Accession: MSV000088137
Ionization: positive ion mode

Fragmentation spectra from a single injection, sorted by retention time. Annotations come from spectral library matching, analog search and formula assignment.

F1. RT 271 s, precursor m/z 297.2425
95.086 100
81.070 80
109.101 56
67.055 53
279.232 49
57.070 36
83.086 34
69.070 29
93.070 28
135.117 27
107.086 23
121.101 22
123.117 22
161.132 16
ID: Composition C18H33O3+; not identified further.
Annotated peaks: 279.232 C18H31O2+ loss of H2O | 161.132 C12H17+ | 135.117 C10H15+ | 123.117 C9H15+ | 121.101 C9H13+ | 109.101 C8H13+ | 107.086 C8H11+ | 95.086 C7H11+ | 93.070 C7H9+ | 83.086 C6H11+ | 81.070 C6H9+ | 69.070 C5H9+ | 67.055 C5H7+ | 57.070 C4H9+

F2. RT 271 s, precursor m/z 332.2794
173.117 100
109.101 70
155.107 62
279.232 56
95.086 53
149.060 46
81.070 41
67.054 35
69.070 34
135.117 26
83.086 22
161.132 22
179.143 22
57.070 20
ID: C18H38NO4+; most likely C18H34O4 as [M+NH4]+. No structure assigned.
Annotated peaks: 279.232 C18H31O2+ loss of 2 H2O + NH3 | 179.143 C12H19O+ | 173.117 C9H17O3+ | 161.132 C12H17+ | 155.107 C9H15O2+ | 135.117 C10H15+ | 109.101 C8H13+ | 95.086 C7H11+ | 83.086 C6H11+ | 81.070 C6H9+ | 69.070 C5H9+ | 67.054 C5H7+ | 57.070 C4H9+

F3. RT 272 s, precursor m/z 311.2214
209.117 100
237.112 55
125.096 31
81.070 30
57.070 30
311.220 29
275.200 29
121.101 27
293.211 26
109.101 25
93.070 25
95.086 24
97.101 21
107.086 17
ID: Composition C18H31O4+; not identified further.
Annotated peaks: 311.220 precursor | 293.211 C18H29O3+ loss of H2O | 275.200 C18H27O2+ loss of 2 H2O | 209.117 C12H17O3+ | 125.096 C8H13O+ | 121.101 C9H13+ | 109.101 C8H13+ | 107.086 C8H11+ | 97.101 C7H13+ | 95.086 C7H11+ | 93.070 C7H9+ | 81.070 C6H9+ | 57.070 C4H9+

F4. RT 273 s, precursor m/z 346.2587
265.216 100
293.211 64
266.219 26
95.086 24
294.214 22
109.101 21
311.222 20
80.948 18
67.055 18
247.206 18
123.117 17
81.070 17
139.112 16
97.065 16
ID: C18H36NO5+; most likely C18H32O5 as [M+NH4]+. No structure assigned.
Annotated peaks: 311.222 C18H31O4+ loss of H2O + NH3 | 293.211 C18H29O3+ loss of 2 H2O + NH3 | 265.216 C17H29O2+ loss of CH7NO3 | 247.206 C17H27O+ loss of CH9NO4 | 139.112 C9H15O+ | 123.117 C9H15+ | 109.101 C8H13+ | 97.065 C6H9O+ | 95.086 C7H11+ | 81.070 C6H9+ | 67.055 C5H7+

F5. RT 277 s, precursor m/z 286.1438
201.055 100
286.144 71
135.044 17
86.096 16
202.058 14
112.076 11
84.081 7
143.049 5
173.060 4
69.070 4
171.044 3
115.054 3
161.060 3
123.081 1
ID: C17H19NO3, seen as [M+H]+. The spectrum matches Piperine, O=C(C=CC=Cc1ccc2c(c1)OCO2)N1CCCCC1 (MSI level 2). Compound class: Alkaloids and derivatives.
Annotated peaks: 286.144 precursor | 201.055 C12H9O3+ (piece *C(=O)C=CC=Cc1ccc2c(c1)OCO2) | 173.060 C11H9O2+ (piece *C=CC=Cc1ccc2c(c1)OCO2) | 171.044 C11H7O2+ | 143.049 C10H7O+ | 135.044 C8H7O2+ | 115.054 C9H7+ | 112.076 C6H10NO+ (piece *C(=O)N1CCCCC1) | 86.096 C5H12N+ (piece *N1CCCCC1) | 84.081 C5H10N+ tetrahydropyridinium (piperidine type)

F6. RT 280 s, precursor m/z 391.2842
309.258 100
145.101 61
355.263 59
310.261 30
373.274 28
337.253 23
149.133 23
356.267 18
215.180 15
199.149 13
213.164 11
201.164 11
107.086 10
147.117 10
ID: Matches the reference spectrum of 12-Ketolithocholic acid. Formula C24H38O4, ion [M+H]+, structure CC(CCC(=O)O)C1CCC2C3CCC4CC(O)CCC4(C)C3CC(=O)C12C. (Steroids and steroid derivatives).
Annotated peaks: 373.274 C24H37O3+ loss of H2O | 355.263 C24H35O2+ loss of 2 H2O | 337.253 C24H33O+ loss of 3 H2O | 309.258 C23H33+ loss of CH6O4 | 215.180 C16H23+ | 213.164 C16H21+ | 201.164 C15H21+ | 199.149 C15H19+ | 149.133 C11H17+ | 147.117 C11H15+ | 145.101 C11H13+ | 107.086 C8H11+

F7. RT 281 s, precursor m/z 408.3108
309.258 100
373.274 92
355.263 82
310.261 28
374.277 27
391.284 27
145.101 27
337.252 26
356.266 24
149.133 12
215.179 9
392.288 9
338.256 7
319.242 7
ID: Level 3: C24H38O4 | [M+NH4]+ | 12-Ketolithocholic acid or isomer | CC(CCC(=O)O)C1CCC2C3CCC4CC(O)CCC4(C)C3CC(=O)C12C. Class: Steroids and steroid derivatives.
Annotated peaks: 391.284 C24H39O4+ loss of NH3 | 373.274 C24H37O3+ loss of H2O + NH3 | 355.263 C24H35O2+ loss of 2 H2O + NH3 | 337.252 C24H33O+ loss of H9NO3 | 309.258 C23H33+ loss of CH9NO4

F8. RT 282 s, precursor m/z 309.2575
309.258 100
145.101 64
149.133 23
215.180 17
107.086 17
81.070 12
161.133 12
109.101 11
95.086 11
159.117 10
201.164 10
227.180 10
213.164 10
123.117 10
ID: Composition C23H33+; not identified further. May be an in-source fragment.
Annotated peaks: 309.258 precursor | 227.180 C17H23+ loss of C6H10 | 215.180 C16H23+ loss of C7H10 | 213.164 C16H21+ loss of C7H12 | 201.164 C15H21+ | 161.133 C12H17+ | 159.117 C12H15+ | 149.133 C11H17+ | 145.101 C11H13+ | 123.117 C9H15+ | 109.101 C8H13+ | 107.086 C8H11+ | 95.086 C7H11+ | 81.070 C6H9+

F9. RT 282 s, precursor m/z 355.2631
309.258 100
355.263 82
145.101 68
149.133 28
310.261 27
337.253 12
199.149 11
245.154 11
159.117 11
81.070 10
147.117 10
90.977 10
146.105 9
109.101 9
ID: Composition C24H35O2+; not identified further. Likely class: Steroids and steroid derivatives. May be an in-source fragment.
Annotated peaks: 355.263 precursor | 337.253 C24H33O+ loss of H2O | 309.258 C23H33+ loss of CH2O2 | 245.154 C16H21O2+ | 199.149 C15H19+ | 159.117 C12H15+ | 149.133 C11H17+ | 147.117 C11H15+ | 145.101 C11H13+ | 109.101 C8H13+ | 81.070 C6H9+

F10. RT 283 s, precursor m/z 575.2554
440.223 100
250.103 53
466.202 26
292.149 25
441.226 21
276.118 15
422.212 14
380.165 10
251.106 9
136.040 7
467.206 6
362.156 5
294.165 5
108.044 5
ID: [M+H]+ of C33H35FN2O6. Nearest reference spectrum para-Hydroxyatorvastatin, CC(C)c1c(C(=O)Nc2ccc(O)cc2)c(-c2ccccc2)c(-c2ccc(F)cc2)n1CCC(O)CC(O)CC(=O)O; the fit is partial, so an isomer is as likely. Alternative with the same formula: ortho-Hydroxyatorvastatin (CC(C)c1c(C(=O)Nc2ccccc2O)c(-c2ccccc2)c(-c2ccc(F)cc2)n1CCC(O)CC(O)CC(=O)O).
Annotated peaks: 362.156 C23H21FNO2+ | 294.165 C20H21FN+ | 292.149 C20H19FN+ | 276.118 C19H15FN+ | 250.103 C17H13FN+

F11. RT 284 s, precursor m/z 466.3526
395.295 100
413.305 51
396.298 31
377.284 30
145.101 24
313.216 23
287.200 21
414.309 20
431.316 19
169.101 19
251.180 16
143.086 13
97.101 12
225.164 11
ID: C27H48NO5+; most likely C27H44O5 as [M+NH4]+. No structure assigned. Likely class: Steroids and steroid derivatives.
Structure candidates for C27H44O5 [M+NH4]+, most likely first: 3alpha,12alpha-Dihydroxy-7-oxo-5beta-cholestan-26-oic acid, CC(CCCC(C)C1CCC2C3C(=O)CC4CC(O)CCC4(C)C3CC(O)C12C)C(=O)O 0.15 | CC1(C)CCC(C(C)(O)C2CCC3(O)C4=CCC5CC(O)C(O)CC5(C)C4CCC23C)O1 0.04 | not listed 0.81
Annotated peaks: 431.316 C27H43O4+ loss of H2O + NH3 | 413.305 C27H41O3+ loss of 2 H2O + NH3 | 395.295 C27H39O2+ loss of H9NO3 | 377.284 C27H37O+ loss of H11NO4 | 251.180 C19H23+ | 225.164 C17H21+ | 169.101 C13H13+ | 145.101 C11H13+ | 143.086 C11H11+ | 97.101 C7H13+

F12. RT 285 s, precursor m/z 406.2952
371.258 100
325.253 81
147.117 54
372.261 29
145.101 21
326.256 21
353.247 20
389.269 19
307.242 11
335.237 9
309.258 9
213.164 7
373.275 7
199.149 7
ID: Composition C24H40NO4+; not identified further. Likely class: Steroids and steroid derivatives.
Annotated peaks: 389.269 C24H37O4+ loss of NH3 | 371.258 C24H35O3+ loss of H2O + NH3 | 353.247 C24H33O2+ loss of 2 H2O + NH3 | 335.237 C24H31O+ loss of H9NO3 | 325.253 C23H33O+ loss of CH7NO3 | 309.258 C23H33+ loss of CH7NO4 | 307.242 C23H31+ loss of CH9NO4 | 213.164 C16H21+ | 199.149 C15H19+ | 147.117 C11H15+ | 145.101 C11H13+

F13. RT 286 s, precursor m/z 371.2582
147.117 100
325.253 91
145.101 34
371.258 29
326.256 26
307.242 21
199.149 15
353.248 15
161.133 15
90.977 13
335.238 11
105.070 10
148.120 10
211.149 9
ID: Composition C24H35O3+; not identified further. Likely class: Steroids and steroid derivatives.
Annotated peaks: 371.258 precursor | 353.248 C24H33O2+ loss of H2O | 335.238 C24H31O+ loss of 2 H2O | 325.253 C23H33O+ loss of CH2O2 | 307.242 C23H31+ loss of CH2O2 + H2O | 211.149 C16H19+ | 199.149 C15H19+ | 161.133 C12H17+ | 147.117 C11H15+ | 145.101 C11H13+ | 105.070 C8H9+

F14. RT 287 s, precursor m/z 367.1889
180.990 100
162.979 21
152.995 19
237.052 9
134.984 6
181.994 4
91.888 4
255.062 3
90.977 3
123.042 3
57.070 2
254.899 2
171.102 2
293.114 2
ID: C16H32O7P+; most likely C16H31O7P as [M+H]+. No structure assigned. Likely class: Organic phosphonic acids and derivatives.
Structure candidates for C16H31O7P [M+H]+, most likely first: CCCCOC(=O)CC(C(=O)O)P(=O)(OCCCC)OCCCC (in silico) 0.07 | CCCCOC(=O)CC(C(=O)OCCCC)P(=O)(OCC)OCC (in silico) 0.05 | not listed 0.88
Annotated peaks: 237.052 C8H14O6P+ | 180.990 C4H6O6P+ | 162.979 C4H4O5P+ | 152.995 C3H6O5P+ | 134.984 C3H4O4P+

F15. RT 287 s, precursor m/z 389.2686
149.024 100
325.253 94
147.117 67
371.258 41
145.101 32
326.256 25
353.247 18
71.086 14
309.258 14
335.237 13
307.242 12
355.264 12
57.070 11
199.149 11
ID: Composition C24H37O4+; not identified further. Likely class: Steroids and steroid derivatives. Possibly an in-source product of F12.
Annotated peaks: 371.258 C24H35O3+ loss of H2O | 353.247 C24H33O2+ loss of 2 H2O | 335.237 C24H31O+ loss of 3 H2O | 325.253 C23H33O+ loss of CH2O2 + H2O | 309.258 C23H33+ loss of CH4O4 | 307.242 C23H31+ loss of CH6O4 | 199.149 C15H19+ | 149.024 C8H5O3+ | 147.117 C11H15+ | 145.101 C11H13+ | 71.086 C5H11+ | 57.070 C4H9+

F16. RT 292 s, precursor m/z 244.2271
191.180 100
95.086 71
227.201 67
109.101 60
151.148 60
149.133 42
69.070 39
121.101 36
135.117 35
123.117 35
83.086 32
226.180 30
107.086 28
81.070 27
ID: Composition C14H30NO2+; not identified further.
Annotated peaks: 227.201 C14H27O2+ loss of NH3 | 191.180 C14H23+ loss of 2 H2O + NH3 | 151.148 C11H19+ loss of C3H11NO2 | 149.133 C11H17+ loss of C3H13NO2 | 123.117 C9H15+ | 121.101 C9H13+ | 109.101 C8H13+ | 107.086 C8H11+ | 95.086 C7H11+ | 83.086 C6H11+ | 81.070 C6H9+ | 69.070 C5H9+

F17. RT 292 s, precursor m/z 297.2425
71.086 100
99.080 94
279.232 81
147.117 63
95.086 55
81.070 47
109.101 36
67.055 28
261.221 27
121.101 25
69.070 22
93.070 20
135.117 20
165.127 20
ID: Composition C18H33O3+; not identified further.
Annotated peaks: 279.232 C18H31O2+ loss of H2O | 261.221 C18H29O+ loss of 2 H2O | 165.127 C11H17O+ | 147.117 C11H15+ | 135.117 C10H15+ | 121.101 C9H13+ | 109.101 C8H13+ | 99.080 C6H11O+ | 95.086 C7H11+ | 93.070 C7H9+ | 81.070 C6H9+ | 71.086 C5H11+ | 69.070 C5H9+ | 67.055 C5H7+

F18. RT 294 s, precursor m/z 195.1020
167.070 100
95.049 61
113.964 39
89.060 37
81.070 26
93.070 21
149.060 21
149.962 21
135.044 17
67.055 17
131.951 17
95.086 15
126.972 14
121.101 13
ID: C11H15O3+; most likely C11H14O3 as [M+H]+. No structure assigned.
Structure candidates for C11H14O3 [M+H]+, most likely first: Ethyl 4-ethoxybenzoate, CCOC(=O)c1ccc(OCC)cc1 0.41 | not listed 0.59
Annotated peaks: 167.070 C9H11O3+ loss of C2H4 | 149.060 C9H9O2+ loss of C2H6O | 135.044 C8H7O2+ loss of C3H8O | 121.101 C9H13+ loss of C2H2O3 | 95.086 C7H11+ | 95.049 C6H7O+ | 93.070 C7H9+ | 81.070 C6H9+ | 67.055 C5H7+

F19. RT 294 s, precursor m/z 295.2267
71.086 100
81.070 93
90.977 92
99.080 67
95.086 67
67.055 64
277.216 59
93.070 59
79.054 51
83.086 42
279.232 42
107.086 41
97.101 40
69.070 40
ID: Composition C18H31O3+; not identified further.
Annotated peaks: 277.216 C18H29O2+ loss of H2O | 107.086 C8H11+ | 99.080 C6H11O+ | 97.101 C7H13+ | 95.086 C7H11+ | 93.070 C7H9+ | 83.086 C6H11+ | 81.070 C6H9+ | 79.054 C6H7+ | 71.086 C5H11+ | 69.070 C5H9+ | 67.055 C5H7+

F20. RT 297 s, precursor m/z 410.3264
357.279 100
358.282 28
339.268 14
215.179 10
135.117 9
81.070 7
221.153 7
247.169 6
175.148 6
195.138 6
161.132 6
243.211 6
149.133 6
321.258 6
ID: [M+NH4]+ of Deoxycholic acid (C24H40O4); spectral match. C1(O)CCC2(C)C(CCC3C2CC(O)C2(C)C(C(C)CCC(=O)O)CCC32)C1 The isomer ChenoDeoxyCholic acid (CC(CCC(=O)O)C1CCC2C3C(O)CC4CC(O)CCC4(C)C3CCC12C) fits about as well. Compound class: Lipids and lipid-like molecules > Steroids and steroid derivatives.
Annotated peaks: 357.279 C24H37O2+ loss of 2 H2O + NH3 | 339.268 C24H35O+ loss of H9NO3 | 321.258 C24H33+ loss of H11NO4 | 221.153 C14H21O2+ | 215.179 C16H23+ | 195.138 C12H19O2+ | 175.148 C13H19+ | 161.132 C12H17+ | 149.133 C11H17+ | 135.117 C10H15+ | 81.070 C6H9+

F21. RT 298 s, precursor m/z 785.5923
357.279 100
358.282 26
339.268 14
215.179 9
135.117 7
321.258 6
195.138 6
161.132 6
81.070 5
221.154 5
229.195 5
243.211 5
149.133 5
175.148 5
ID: Composition C48H81O8+; not identified further. Likely class: Steroids and steroid derivatives.
Structure candidates for C24H40O4 [2M+H]+, most likely first: Deoxycholic acid, CC(CCC(=O)O)C1CCC2C3CCC4CC(O)CCC4(C)C3CC(O)C12C 0.30 | ChenoDeoxyCholic acid, CC(CCC(=O)O)C1CCC2C3C(O)CC4CC(O)CCC4(C)C3CCC12C 0.13 | Hyodeoxycholic acid, CC(CCC(=O)O)C1CCC2C3CC(O)C4CC(O)CCC4(C)C3CCC12C 0.05 | CC(CCC(=O)O)C1CCC2C3CCC4CC(O)CCC4(C)C3C(O)CC12C 0.04 | 1beta,3alpha-Dihydroxy-5beta-cholan-24-oic Acid, CC(CCC(=O)O)C1CCC2C3CCC4CC(O)CC(O)C4(C)C3CCC12C 0.03 | not listed 0.45
Annotated peaks: 357.279 C24H37O2+ | 339.268 C24H35O+ | 321.258 C24H33+ | 243.211 C18H27+ | 229.195 C17H25+ | 221.154 C14H21O2+ | 215.179 C16H23+ | 195.138 C12H19O2+ | 175.148 C13H19+ | 161.132 C12H17+ | 149.133 C11H17+ | 135.117 C10H15+ | 81.070 C6H9+

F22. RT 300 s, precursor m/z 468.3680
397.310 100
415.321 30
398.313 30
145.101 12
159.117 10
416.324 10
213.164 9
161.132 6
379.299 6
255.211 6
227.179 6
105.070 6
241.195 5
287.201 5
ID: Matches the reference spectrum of trihydroxycholestanoic acid. Formula C27H46O5, ion [M+NH4]+, structure C1CC(C(C)CCCC(C)C(=O)O)C2(C)C(O)CC3C(C(O)CC4CC(O)CCC43C)C12. Compound class: Lipids and lipid-like molecules > Steroids and steroid derivatives.
Annotated peaks: 415.321 C27H43O3+ loss of 2 H2O + NH3 | 397.310 C27H41O2+ loss of H9NO3 | 379.299 C27H39O+ loss of H11NO4 | 255.211 C19H27+ | 241.195 C18H25+ | 227.179 C17H23+ | 213.164 C16H21+ | 161.132 C12H17+ | 159.117 C12H15+ | 145.101 C11H13+ | 105.070 C8H9+

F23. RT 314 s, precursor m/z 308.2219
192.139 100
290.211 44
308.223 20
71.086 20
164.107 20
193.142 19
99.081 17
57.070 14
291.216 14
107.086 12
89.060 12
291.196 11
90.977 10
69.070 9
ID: Composition C18H30NO3+; not identified further.
Annotated peaks: 308.223 precursor | 291.196 C18H27O3+ loss of NH3 | 290.211 C18H28NO2+ loss of H2O | 192.139 C12H18NO+ | 164.107 C10H14NO+ | 107.086 C8H11+ | 99.081 C6H11O+ | 71.086 C5H11+ | 69.070 C5H9+ | 57.070 C4H9+

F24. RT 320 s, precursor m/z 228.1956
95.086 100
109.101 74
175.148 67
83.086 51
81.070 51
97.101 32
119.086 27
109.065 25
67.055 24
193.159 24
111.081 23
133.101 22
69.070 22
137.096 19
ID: Composition C13H26NO2+; not identified further. Likely class: Fatty Acyls.
Annotated peaks: 193.159 C13H21O+ loss of H2O + NH3 | 175.148 C13H19+ loss of 2 H2O + NH3 | 133.101 C10H13+ loss of C3H13NO2 | 119.086 C9H11+ | 111.081 C7H11O+ | 109.101 C8H13+ | 109.065 C7H9O+ | 97.101 C7H13+ | 95.086 C7H11+ | 83.086 C6H11+ | 81.070 C6H9+ | 69.070 C5H9+ | 67.055 C5H7+

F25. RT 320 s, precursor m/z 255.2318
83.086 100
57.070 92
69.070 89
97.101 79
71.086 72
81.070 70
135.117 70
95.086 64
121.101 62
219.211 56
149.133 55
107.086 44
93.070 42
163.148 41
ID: Composition C16H31O2+; not identified further. Likely class: Fatty Acyls.
Annotated peaks: 219.211 C16H27+ loss of 2 H2O | 135.117 C10H15+ | 121.101 C9H13+ | 107.086 C8H11+ | 97.101 C7H13+ | 95.086 C7H11+ | 93.070 C7H9+ | 83.086 C6H11+ | 81.070 C6H9+ | 71.086 C5H11+ | 69.070 C5H9+ | 57.070 C4H9+

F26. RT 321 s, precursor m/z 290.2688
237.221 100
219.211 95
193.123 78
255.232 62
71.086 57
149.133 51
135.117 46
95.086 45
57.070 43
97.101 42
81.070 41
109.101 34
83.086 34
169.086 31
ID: C16H36NO3+; most likely C16H32O3 as [M+NH4]+. No structure assigned.
Structure candidates for C16H32O3 [M+NH4]+, most likely first: 16-hydroxypalmitic acid, O=C(O)CCCCCCCCCCCCCCCO 0.14 | Hexadecanoic acid, 8-hydroxy-, (S)-, CCCCCCCCC(O)CCCCCCC(=O)O 0.03 | not listed 0.83
Annotated peaks: 255.232 C16H31O2+ loss of H2O + NH3 | 237.221 C16H29O+ loss of 2 H2O + NH3 | 219.211 C16H27+ loss of H9NO3 | 149.133 C11H17+ | 135.117 C10H15+ | 109.101 C8H13+ | 97.101 C7H13+ | 95.086 C7H11+ | 83.086 C6H11+ | 81.070 C6H9+ | 71.086 C5H11+ | 57.070 C4H9+

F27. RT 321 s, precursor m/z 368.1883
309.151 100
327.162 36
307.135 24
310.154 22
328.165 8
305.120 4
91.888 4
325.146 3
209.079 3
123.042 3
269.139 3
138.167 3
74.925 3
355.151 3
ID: No annotation.

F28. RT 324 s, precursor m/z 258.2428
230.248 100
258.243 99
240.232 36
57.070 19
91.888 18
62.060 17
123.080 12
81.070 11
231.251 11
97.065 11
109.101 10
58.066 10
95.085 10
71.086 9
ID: C15H32NO2+; most likely C15H31NO2 as [M+H]+. No structure assigned.
Structure candidates for C15H31NO2 [M+H]+, most likely first: CCCCCCCCCCCCN(C=O)CCO (in silico) 0.20 | not listed 0.80
Annotated peaks: 258.243 precursor | 240.232 C15H30NO+ loss of H2O | 230.248 C14H32NO+ loss of CO | 123.080 C8H11O+ | 109.101 C8H13+ | 97.065 C6H9O+ | 95.085 C7H11+ | 81.070 C6H9+ | 71.086 C5H11+ | 62.060 C2H8NO+ | 58.066 C3H8N+ | 57.070 C4H9+

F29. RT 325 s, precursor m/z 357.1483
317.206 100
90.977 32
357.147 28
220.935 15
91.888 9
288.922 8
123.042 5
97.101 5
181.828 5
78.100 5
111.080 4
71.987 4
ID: Unassigned.

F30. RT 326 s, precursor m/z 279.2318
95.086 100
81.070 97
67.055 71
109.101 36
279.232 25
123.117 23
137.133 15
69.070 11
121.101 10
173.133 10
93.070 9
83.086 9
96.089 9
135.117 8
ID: Composition C18H31O2+; not identified further. Likely class: Fatty Acyls.
Annotated peaks: 279.232 precursor | 137.133 C10H17+ | 135.117 C10H15+ | 123.117 C9H15+ | 121.101 C9H13+ | 109.101 C8H13+ | 95.086 C7H11+ | 93.070 C7H9+ | 83.086 C6H11+ | 81.070 C6H9+ | 69.070 C5H9+ | 67.055 C5H7+

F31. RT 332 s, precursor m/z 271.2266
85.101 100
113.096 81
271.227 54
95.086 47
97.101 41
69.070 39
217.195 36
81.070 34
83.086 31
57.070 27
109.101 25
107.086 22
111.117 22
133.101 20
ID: Composition C16H31O3+; not identified further.
Annotated peaks: 271.227 precursor | 217.195 C16H25+ loss of 3 H2O | 133.101 C10H13+ | 113.096 C7H13O+ | 111.117 C8H15+ | 109.101 C8H13+ | 107.086 C8H11+ | 97.101 C7H13+ | 95.086 C7H11+ | 85.101 C6H13+ | 83.086 C6H11+ | 81.070 C6H9+ | 69.070 C5H9+ | 57.070 C4H9+

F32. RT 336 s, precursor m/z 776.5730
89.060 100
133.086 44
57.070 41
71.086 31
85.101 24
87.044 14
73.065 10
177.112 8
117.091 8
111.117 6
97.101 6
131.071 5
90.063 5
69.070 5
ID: C38H82NO14+; most likely C38H78O14 as [M+NH4]+. No structure assigned. Likely class: Organooxygen compounds.
Structure candidates for C38H78O14 [M+NH4]+, most likely first: CCCCCCCCCCCCOCCOCCOCCOCCOCCOCCOCCOCCOCCOCCOCCOCCOCCO 0.47 | not listed 0.53
Annotated peaks: 177.112 C8H17O4+ | 133.086 C6H13O3+ | 131.071 C6H11O3+ | 117.091 C6H13O2+ | 111.117 C8H15+ | 97.101 C7H13+ | 89.060 C4H9O2+ | 87.044 C4H7O2+ | 85.101 C6H13+ | 73.065 C4H9O+ | 71.086 C5H11+ | 69.070 C5H9+ | 57.070 C4H9+

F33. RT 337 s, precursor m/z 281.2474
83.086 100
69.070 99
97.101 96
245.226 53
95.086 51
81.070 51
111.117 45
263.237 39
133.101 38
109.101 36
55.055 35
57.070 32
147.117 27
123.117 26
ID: Composition C18H33O2+; not identified further. Likely class: Fatty Acyls.
Annotated peaks: 263.237 C18H31O+ loss of H2O | 245.226 C18H29+ loss of 2 H2O | 147.117 C11H15+ | 133.101 C10H13+ | 123.117 C9H15+ | 111.117 C8H15+ | 109.101 C8H13+ | 97.101 C7H13+ | 95.086 C7H11+ | 83.086 C6H11+ | 81.070 C6H9+ | 69.070 C5H9+ | 57.070 C4H9+ | 55.055 C4H7+
